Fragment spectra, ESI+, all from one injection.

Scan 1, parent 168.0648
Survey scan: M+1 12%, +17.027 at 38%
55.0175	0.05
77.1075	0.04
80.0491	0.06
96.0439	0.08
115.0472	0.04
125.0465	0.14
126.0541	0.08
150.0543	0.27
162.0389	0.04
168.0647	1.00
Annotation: C8H10NO3+; most likely C8H9NO3 as [M+H]+. No structure assigned. It comes off at 4.6 min. Collision energy 35.
Peak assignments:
55.0175 C3H3O+
80.0491 C5H6N+ loss of C3H4O3
96.0439 C5H6NO+ loss of C3H4O2
125.0465 C6H7NO2+•
126.0541 C6H8NO2+ loss of C2H2O
150.0543 C8H8NO2+ loss of H2O
168.0647 precursor

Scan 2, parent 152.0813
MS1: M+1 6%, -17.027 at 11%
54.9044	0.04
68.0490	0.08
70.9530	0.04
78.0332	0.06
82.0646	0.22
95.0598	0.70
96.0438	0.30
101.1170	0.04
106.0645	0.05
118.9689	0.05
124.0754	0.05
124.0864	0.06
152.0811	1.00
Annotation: Ion formula C7H10N3O+; adduct and structure open. It comes off at 3.5 min. Collision energy 35.
Peak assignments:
68.0490 C4H6N+ loss of C3H4N2O
78.0332 C5H4N+ loss of C2H6N2O
82.0646 C5H8N+ loss of C2H2N2O
95.0598 C5H7N2+ loss of C2H3NO
96.0438 C5H6NO+ loss of C2H4N2
124.0864 C6H10N3+ loss of CO
152.0811 precursor

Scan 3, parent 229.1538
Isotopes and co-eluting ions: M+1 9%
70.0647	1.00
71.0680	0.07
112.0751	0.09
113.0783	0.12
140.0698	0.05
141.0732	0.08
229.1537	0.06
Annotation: Ion formula C11H21N2O3+; adduct and structure open. It comes off at 3.3 min. Collision energy 35.
Ranked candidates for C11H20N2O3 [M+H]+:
Pro-ile, CCC(C)C(NC(=O)C1CCCN1)C(=O)O, p=25%
not listed, p=75%
Peak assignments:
70.0647 C4H8N+
112.0751 C6H10NO+
140.0698 C7H10NO2+ loss of C4H11NO
229.1537 precursor

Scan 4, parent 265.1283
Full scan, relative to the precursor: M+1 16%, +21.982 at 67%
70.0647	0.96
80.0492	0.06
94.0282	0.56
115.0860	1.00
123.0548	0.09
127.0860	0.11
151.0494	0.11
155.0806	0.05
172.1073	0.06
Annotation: C12H17N4O3+; most likely C12H16N4O3 as [M+H]+. No structure assigned. Likely class: Carboxylic acids and derivatives. It comes off at 3.2 min. Collision energy 35.
Peak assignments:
70.0647 C4H8N+
80.0492 C5H6N+
94.0282 C5H4NO+
115.0860 C5H11N2O+
123.0548 C6H7N2O+
127.0860 C6H11N2O+
151.0494 C7H7N2O2+
155.0806 C7H11N2O2+
172.1073 C7H14N3O2+ loss of C5H3NO

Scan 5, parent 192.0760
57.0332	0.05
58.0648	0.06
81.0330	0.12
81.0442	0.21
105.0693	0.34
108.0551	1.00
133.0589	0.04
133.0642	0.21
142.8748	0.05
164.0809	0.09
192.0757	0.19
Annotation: Ion formula C9H10N3O2+; adduct and structure open. It comes off at 4.6 min. Collision energy 35.
Peak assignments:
57.0332 C3H5O+
81.0330 C5H5O+
81.0442 C4H5N2+
105.0693 C8H9+ loss of CHN3O2
108.0551 C5H6N3+ loss of C4H4O2
164.0809 C8H10N3O+ loss of CO
192.0757 precursor

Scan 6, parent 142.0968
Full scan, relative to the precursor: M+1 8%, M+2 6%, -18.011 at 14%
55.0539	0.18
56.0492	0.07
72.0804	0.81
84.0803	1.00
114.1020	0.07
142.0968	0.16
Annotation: Ion formula C6H12N3O+; adduct and structure open. It comes off at 3.9 min. Collision energy 35.
Peak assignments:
55.0539 C4H7+ loss of C2H5N3O
56.0492 C3H6N+ loss of C3H6N2O
72.0804 C4H10N+ loss of C2H2N2O
84.0803 C5H10N+ loss of CH2N2O
114.1020 C5H12N3+ loss of CO
142.0968 precursor

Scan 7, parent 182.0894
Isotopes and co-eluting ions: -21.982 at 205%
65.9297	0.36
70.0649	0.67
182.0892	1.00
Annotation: C6H13N3NaO2+; most likely C6H13N3O2 as [M+Na]+. No structure assigned. This ion alone may not settle the call. It comes off at 4.6 min. Collision energy 35.
Peak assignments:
70.0649 C4H8N+
182.0892 precursor

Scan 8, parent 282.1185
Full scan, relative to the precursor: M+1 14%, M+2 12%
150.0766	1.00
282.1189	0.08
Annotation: Ion formula C11H16N5O4+; adduct and structure open. It comes off at 4.1 min. Collision energy 35.
Peak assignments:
150.0766 C6H8N5+
282.1189 precursor

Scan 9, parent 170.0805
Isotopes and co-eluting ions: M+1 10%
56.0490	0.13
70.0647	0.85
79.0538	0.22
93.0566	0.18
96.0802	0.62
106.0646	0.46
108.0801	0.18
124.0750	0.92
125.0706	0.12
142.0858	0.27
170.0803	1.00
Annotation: Ion formula C8H12NO3+; adduct and structure open. It comes off at 4.5 min. Collision energy 35.
Ranked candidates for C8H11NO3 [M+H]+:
CC1OC(=O)C2CCCN2C1=O, p=13%
not listed, p=87%
Peak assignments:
56.0490 C3H6N+
70.0647 C4H8N+
79.0538 C6H7+ loss of C2H5NO3
93.0566 C6H7N+•
96.0802 C6H10N+ loss of C2H2O3
106.0646 C7H8N+ loss of CH2O2 + H2O
108.0801 C7H10N+ loss of CH2O3
124.0750 C7H10NO+ loss of CH2O2
142.0858 C7H12NO2+ loss of CO
170.0803 precursor

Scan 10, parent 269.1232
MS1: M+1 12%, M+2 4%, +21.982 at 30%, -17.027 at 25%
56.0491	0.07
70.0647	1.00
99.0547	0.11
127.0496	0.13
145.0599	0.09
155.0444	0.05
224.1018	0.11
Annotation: C11H17N4O4+; most likely C11H16N4O4 as [M+H]+. No structure assigned. It comes off at 3.2 min. Collision energy 35.
Ranked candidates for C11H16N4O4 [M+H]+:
CN1CC(=O)N(CC(=O)N2CCCC2C(N)=O)C1=O (in silico), p=16%
not listed, p=84%
Peak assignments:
56.0491 C3H6N+
70.0647 C4H8N+
99.0547 C4H7N2O+
127.0496 C5H7N2O2+
145.0599 C5H9N2O3+
155.0444 C6H7N2O3+
224.1018 C10H14N3O3+ loss of CH3NO

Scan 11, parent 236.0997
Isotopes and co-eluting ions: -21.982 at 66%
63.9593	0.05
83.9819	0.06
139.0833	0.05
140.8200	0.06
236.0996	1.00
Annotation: C9H15N3NaO3+; most likely C9H15N3O3 as [M+Na]+. No structure assigned. Likely class: Carboxylic acids and derivatives. This ion alone may not settle the call. It comes off at 4.3 min. Collision energy 35.
Peak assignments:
139.0833 C5H12N2NaO+ loss of C4H3NO2
236.0996 precursor

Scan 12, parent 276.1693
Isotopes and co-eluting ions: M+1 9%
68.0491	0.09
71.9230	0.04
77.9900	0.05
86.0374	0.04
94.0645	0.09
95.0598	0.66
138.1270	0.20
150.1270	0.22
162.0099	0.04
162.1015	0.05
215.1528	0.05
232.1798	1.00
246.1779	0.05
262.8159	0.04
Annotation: Ion formula C15H22N3O2+; adduct and structure open. It comes off at 3.5 min. Collision energy 35.
Ranked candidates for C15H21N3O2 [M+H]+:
CCCCCc1cccn1C(Cc1cnc[nH]1)C(=O)O (in silico), p=12%
not listed, p=88%
Peak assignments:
68.0491 C4H6N+
94.0645 C6H8N+
95.0598 C5H7N2+
138.1270 C9H16N+
150.1270 C10H16N+
162.1015 C9H12N3+
215.1528 C14H19N2+ loss of CH3NO2
232.1798 C14H22N3+ loss of CO2

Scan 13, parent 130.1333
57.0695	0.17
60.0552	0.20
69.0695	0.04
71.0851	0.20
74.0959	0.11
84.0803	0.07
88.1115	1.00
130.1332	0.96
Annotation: C6H16N3+; most likely C6H15N3 as [M+H]+. No structure assigned. Likely class: Organonitrogen compounds. It comes off at 3.2 min. Collision energy 35.
Ranked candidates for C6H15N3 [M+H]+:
2-pentylguanidine, CCCCCN=C(N)N, p=6%
2-(3-methylbutyl)guanidine, CC(C)CCN=C(N)N, p=5%
not listed, p=89%
Peak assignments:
57.0695 C4H9+ loss of C2H7N3
69.0695 C5H9+ loss of CH7N3
71.0851 C5H11+ loss of CH5N3
74.0959 C4H12N+ loss of C2H4N2
84.0803 C5H10N+ loss of CH6N2
88.1115 C5H14N+ loss of CH2N2
130.1332 precursor

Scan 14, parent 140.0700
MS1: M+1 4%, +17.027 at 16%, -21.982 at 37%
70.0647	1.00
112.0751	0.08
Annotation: Ion formula C7H10NO2+; adduct and structure open. May be an in-source fragment. It comes off at 3.2 min. Collision energy 35.
Peak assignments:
70.0647 C4H8N+ loss of C3H2O2
112.0751 C6H10NO+ loss of CO

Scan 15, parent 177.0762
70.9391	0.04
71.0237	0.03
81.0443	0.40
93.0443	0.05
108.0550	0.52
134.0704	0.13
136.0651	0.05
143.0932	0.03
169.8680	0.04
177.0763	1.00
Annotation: Ion formula C8H9N4O+; adduct and structure open. It comes off at 3.5 min. Collision energy 35.
Peak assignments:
71.0237 C2H3N2O+
81.0443 C4H5N2+ loss of C4H4N2O
93.0443 C5H5N2+ loss of C3H4N2O
108.0550 C5H6N3+ loss of C3H3NO
134.0704 C7H8N3+ loss of HNCO
177.0763 precursor

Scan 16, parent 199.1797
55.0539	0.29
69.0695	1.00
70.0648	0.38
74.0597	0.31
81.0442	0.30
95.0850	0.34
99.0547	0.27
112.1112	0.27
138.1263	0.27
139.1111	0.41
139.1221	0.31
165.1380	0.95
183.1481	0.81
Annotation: Tentative composition C11H23N2O+. It comes off at 4.4 min. Collision energy 35.
Peak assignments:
55.0539 C4H7+
69.0695 C5H9+
70.0648 C4H8N+
74.0597 C3H8NO+
81.0442 C4H5N2+
95.0850 C7H11+
99.0547 C4H7N2O+
112.1112 C7H14N+ loss of C4H9NO
138.1263 C9H16N+ loss of C2H7NO
139.1111 C9H15O+ loss of C2H8N2
139.1221 C8H15N2+ loss of C3H8O
165.1380 C10H17N2+ loss of CH6O
183.1481 C10H19N2O+ loss of CH4

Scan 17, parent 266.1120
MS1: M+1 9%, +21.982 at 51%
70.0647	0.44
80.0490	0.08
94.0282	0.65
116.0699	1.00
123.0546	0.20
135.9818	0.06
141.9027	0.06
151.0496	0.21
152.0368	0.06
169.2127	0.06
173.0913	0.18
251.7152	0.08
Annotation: C12H16N3O4+; most likely C12H15N3O4 as [M+H]+. No structure assigned. Likely class: Carboxylic acids and derivatives. It comes off at 3.5 min. Collision energy 35.
Ranked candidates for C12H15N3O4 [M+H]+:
O=C(NCC(=O)N1CCCC1C(=O)O)c1ccc[nH]1 (in silico), p=21%
not listed, p=79%
Peak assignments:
70.0647 C4H8N+
80.0490 C5H6N+
94.0282 C5H4NO+
116.0699 C5H10NO2+
123.0546 C6H7N2O+
151.0496 C7H7N2O2+
173.0913 C7H13N2O3+ loss of C5H3NO

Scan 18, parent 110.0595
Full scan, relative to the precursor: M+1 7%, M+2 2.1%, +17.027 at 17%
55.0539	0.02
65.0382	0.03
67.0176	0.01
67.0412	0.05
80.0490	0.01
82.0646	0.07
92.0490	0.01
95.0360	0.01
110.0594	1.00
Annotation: Ion formula C6H8NO+; adduct and structure open. Likely class: Pyridines and derivatives. May be an in-source fragment. It comes off at 3.1 min. Collision energy 35.
Peak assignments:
55.0539 C4H7+ loss of C2HNO
65.0382 C5H5+ loss of CH3NO
67.0176 C4H3O+ loss of C2H5N
80.0490 C5H6N+ loss of CH2O
82.0646 C5H8N+ loss of CO
92.0490 C6H6N+ loss of H2O
95.0360 C5H5NO+•
110.0594 precursor

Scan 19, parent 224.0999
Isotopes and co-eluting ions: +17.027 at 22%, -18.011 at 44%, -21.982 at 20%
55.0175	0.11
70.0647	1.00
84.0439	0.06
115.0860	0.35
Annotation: Ion formula C8H15N3NaO3+; adduct and structure open. This ion alone may not settle the call. It comes off at 3.3 min. Collision energy 35.
Peak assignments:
55.0175 C3H3O+
70.0647 C4H8N+
84.0439 C4H6NO+
115.0860 C5H11N2O+

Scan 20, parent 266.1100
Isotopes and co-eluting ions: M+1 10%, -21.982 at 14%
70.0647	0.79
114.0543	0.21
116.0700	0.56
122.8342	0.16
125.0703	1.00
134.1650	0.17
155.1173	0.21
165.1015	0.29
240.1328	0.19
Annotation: Ion formula C10H17N3NaO4+; adduct and structure open. Likely class: Carboxylic acids and derivatives. This ion alone may not settle the call. It comes off at 4.0 min. Collision energy 35.
Peak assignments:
70.0647 C4H8N+
114.0543 C5H8NO2+
116.0700 C5H10NO2+
125.0703 C6H9N2O+
155.1173 C8H15N2O+
165.1015 C9H13N2O+

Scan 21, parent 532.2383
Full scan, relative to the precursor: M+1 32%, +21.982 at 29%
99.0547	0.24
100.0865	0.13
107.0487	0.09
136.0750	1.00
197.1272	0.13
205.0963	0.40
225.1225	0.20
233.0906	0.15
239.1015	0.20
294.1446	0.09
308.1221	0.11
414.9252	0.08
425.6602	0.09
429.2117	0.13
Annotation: C25H34N5O8+; most likely C25H33N5O8 as [M+H]+. No structure assigned. Likely class: Polypeptides. It comes off at 4.4 min. Collision energy 35.
Ranked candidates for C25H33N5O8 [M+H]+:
C=C(NC(=O)C(CC(C)C)NC(=O)C1CCC(=O)N1)C(=O)NC(Cc1ccc(O)cc1)C(=O)NCC(=O)O (in silico), p=9%
C=C(NC(=O)C(NC(=O)C1CCC(=O)N1)C(C)CC)C(=O)NC(Cc1ccc(O)cc1)C(=O)NCC(=O)O (in silico), p=8%
not listed, p=83%
Peak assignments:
99.0547 C4H7N2O+
100.0865 C4H10N3+
107.0487 C7H7O+
136.0750 C8H10NO+
197.1272 C10H17N2O2+
205.0963 C11H13N2O2+
225.1225 C11H17N2O3+
233.0906 C12H13N2O3+
239.1015 C11H15N2O4+
308.1221 C14H18N3O5+
429.2117 C22H29N4O5+

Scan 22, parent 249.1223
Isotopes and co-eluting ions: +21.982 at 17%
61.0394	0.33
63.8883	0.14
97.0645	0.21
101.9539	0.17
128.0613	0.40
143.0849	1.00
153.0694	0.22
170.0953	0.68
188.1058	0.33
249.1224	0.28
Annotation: C13H17N2O3+; most likely C13H16N2O3 as [M+H]+. No structure assigned. It comes off at 4.6 min. Collision energy 35.
Peak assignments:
97.0645 C6H9O+
128.0613 C10H8+•
143.0849 C11H11+
153.0694 C12H9+ loss of CH8N2O3
170.0953 C12H12N+ loss of CH5NO3
188.1058 C12H14NO+ loss of CH3NO2
249.1224 precursor

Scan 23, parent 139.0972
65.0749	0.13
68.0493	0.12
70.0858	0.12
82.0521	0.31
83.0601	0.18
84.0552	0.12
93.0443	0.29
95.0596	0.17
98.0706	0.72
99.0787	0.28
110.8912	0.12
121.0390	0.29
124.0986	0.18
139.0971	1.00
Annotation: Ion formula C6H11N4+; adduct and structure open. It comes off at 4.6 min. Collision energy 35.
Peak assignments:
68.0493 C4H6N+ loss of C2H5N3
83.0601 C4H7N2+ loss of C2H4N2
84.0552 C3H6N3+ loss of C3H5N
93.0443 C5H5N2+ loss of CH6N2
95.0596 C5H7N2+ loss of CH4N2
98.0706 C4H8N3+ loss of C2H3N
139.0971 precursor

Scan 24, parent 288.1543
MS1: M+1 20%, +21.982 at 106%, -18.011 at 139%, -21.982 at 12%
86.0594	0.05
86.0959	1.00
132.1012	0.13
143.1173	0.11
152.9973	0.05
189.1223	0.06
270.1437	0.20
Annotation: C12H22N3O5+; most likely C12H21N3O5 as [M+H]+. No structure assigned. Likely class: Carboxylic acids and derivatives. It comes off at 3.2 min. Collision energy 35.
Peak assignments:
86.0594 C4H8NO+
86.0959 C5H12N+
132.1012 C6H14NO2+
143.1173 C7H15N2O+
189.1223 C8H17N2O3+ loss of C4H5NO2
270.1437 C12H20N3O4+ loss of H2O

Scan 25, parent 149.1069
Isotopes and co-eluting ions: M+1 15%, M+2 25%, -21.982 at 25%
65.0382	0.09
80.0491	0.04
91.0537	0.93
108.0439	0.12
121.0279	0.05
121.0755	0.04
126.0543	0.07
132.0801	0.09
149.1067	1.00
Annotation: Ion formula C9H13N2+; adduct and structure open. It comes off at 3.4 min. Collision energy 35.
Ranked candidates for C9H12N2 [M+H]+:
benzyl(ethyl)diazene, CCN=NCc1ccccc1, p=5%
7-Methyl-1,2,3,4-tetrahydro-1,8-naphthyridine, Cc1ccc2c(n1)NCCC2, p=5%
not listed, p=90%
Peak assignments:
65.0382 C5H5+ loss of C4H8N2
80.0491 C5H6N+ loss of C4H7N
91.0537 C7H7+ loss of C2H6N2
121.0755 C7H9N2+ loss of C2H4
132.0801 C9H10N+ loss of NH3
149.1067 precursor

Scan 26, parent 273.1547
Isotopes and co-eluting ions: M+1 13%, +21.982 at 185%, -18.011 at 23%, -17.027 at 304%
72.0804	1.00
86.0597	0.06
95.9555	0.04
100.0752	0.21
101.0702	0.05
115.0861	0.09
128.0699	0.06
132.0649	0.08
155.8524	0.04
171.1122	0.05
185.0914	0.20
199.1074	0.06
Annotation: C11H21N4O4+; most likely C11H20N4O4 as [M+H]+. No structure assigned. It comes off at 3.6 min. Collision energy 35.
Ranked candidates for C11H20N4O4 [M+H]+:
CC(NC(=O)C(NC=O)C(C)C)C(=O)NCC(N)=O (in silico), p=13%
not listed, p=87%
Peak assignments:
72.0804 C4H10N+
86.0597 C4H8NO+
100.0752 C5H10NO+
101.0702 C4H9N2O+
115.0861 C5H11N2O+
128.0699 C6H10NO2+
132.0649 C5H10NO3+
171.1122 C8H15N2O2+
185.0914 C8H13N2O3+ loss of C3H8N2O
199.1074 C9H15N2O3+ loss of C2H6N2O

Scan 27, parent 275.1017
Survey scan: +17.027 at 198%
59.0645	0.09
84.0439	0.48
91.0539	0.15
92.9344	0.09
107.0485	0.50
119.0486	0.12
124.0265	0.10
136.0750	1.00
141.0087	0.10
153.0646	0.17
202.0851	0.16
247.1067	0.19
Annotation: Tentative composition C14H15N2O4+. It comes off at 4.2 min. Collision energy 35.
Peak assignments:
84.0439 C4H6NO+
91.0539 C7H7+
107.0485 C7H7O+
119.0486 C8H7O+
124.0265 C5H4N2O2+•
136.0750 C8H10NO+
153.0646 C7H9N2O2+
202.0851 C12H12NO2+ loss of C2H3NO2
247.1067 C13H15N2O3+ loss of CO

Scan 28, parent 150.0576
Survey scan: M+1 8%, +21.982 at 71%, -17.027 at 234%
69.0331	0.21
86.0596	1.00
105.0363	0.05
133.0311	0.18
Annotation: C5H12NO2S+; most likely C5H11NO2S as [M+H]+. No structure assigned. It comes off at 4.2 min. Collision energy 35.
Ranked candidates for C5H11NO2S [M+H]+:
4-methylsulfinylbutanamide, CS(=O)CCCC(N)=O, p=11%
not listed, p=89%
Peak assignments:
69.0331 C4H5O+ loss of CH7NOS
86.0596 C4H8NO+ loss of CH4OS
105.0363 C4H9OS+ loss of CH3NO
133.0311 C5H9O2S+ loss of NH3

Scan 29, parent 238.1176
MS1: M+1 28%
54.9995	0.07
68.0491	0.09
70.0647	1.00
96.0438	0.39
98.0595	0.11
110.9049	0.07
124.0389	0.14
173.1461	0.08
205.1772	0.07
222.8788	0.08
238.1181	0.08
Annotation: C11H16N3O3+; most likely C11H15N3O3 as [M+H]+. No structure assigned. Likely class: Carboxylic acids and derivatives. It comes off at 4.3 min. Collision energy 35.
Peak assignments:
68.0491 C4H6N+
70.0647 C4H8N+
96.0438 C5H6NO+
98.0595 C5H8NO+
124.0389 C6H6NO2+
238.1181 precursor

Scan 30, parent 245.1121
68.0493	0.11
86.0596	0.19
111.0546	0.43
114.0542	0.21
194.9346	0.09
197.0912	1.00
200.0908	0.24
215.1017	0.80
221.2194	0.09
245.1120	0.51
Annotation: Tentative composition C10H17N2O5+. It comes off at 4.1 min. Collision energy 35.
Peak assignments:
68.0493 C4H6N+
86.0596 C4H8NO+
111.0546 C5H7N2O+
114.0542 C5H8NO2+
197.0912 C9H13N2O3+ loss of CH4O2
200.0908 C9H14NO4+ loss of CH3NO
215.1017 C9H15N2O4+ loss of CH2O
245.1120 precursor

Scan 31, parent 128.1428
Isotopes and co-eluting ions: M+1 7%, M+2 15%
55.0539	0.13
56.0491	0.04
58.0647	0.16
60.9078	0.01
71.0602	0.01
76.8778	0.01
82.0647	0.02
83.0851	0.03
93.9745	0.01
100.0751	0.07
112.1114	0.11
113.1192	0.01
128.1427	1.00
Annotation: Ion formula C8H18N+; adduct and structure open. It comes off at 3.3 min. Collision energy 35.
Peak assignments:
55.0539 C4H7+ loss of C4H11N
56.0491 C3H6N+ loss of C5H12
58.0647 C3H8N+ loss of C5H10
83.0851 C6H11+ loss of C2H7N
112.1114 C7H14N+ loss of CH4
128.1427 precursor

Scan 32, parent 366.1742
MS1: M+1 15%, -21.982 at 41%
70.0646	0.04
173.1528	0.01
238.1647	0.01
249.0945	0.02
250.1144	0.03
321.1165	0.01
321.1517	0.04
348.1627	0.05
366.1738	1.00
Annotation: Formula only (level 4): C15H27NO9, [M+H]+. It comes off at 3.9 min. Collision energy 35.
Peak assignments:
70.0646 C4H8N+
173.1528 C10H21O2+
321.1165 C13H21O9+ loss of C2H7N
321.1517 C14H25O8+ loss of CH3NO
348.1627 C15H26NO8+ loss of H2O
366.1738 precursor

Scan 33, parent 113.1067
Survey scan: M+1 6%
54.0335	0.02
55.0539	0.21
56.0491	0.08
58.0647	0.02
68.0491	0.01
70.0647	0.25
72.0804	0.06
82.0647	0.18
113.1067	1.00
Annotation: C6H13N2+; most likely C6H12N2 as [M+H]+. No structure assigned. It comes off at 3.9 min. Collision energy 35.
Peak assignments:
54.0335 C3H4N+ loss of C3H9N
55.0539 C4H7+ loss of C2H6N2
56.0491 C3H6N+ loss of C3H7N
58.0647 C3H8N+ loss of C3H5N
68.0491 C4H6N+ loss of C2H7N
70.0647 C4H8N+ loss of C2H5N
72.0804 C4H10N+ loss of C2H3N
82.0647 C5H8N+ loss of CH5N
113.1067 precursor

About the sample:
Species: Homo sapiens
Acquired on: Obitrap ID-X Tribrid
Sample metadata: clinical group: deceased body donor; decomposition stage: Fresh; material: tibial bone; time: 2-10 days (fresh, pre-placement); method: HILIC, positive ESI, metabolomics
Title: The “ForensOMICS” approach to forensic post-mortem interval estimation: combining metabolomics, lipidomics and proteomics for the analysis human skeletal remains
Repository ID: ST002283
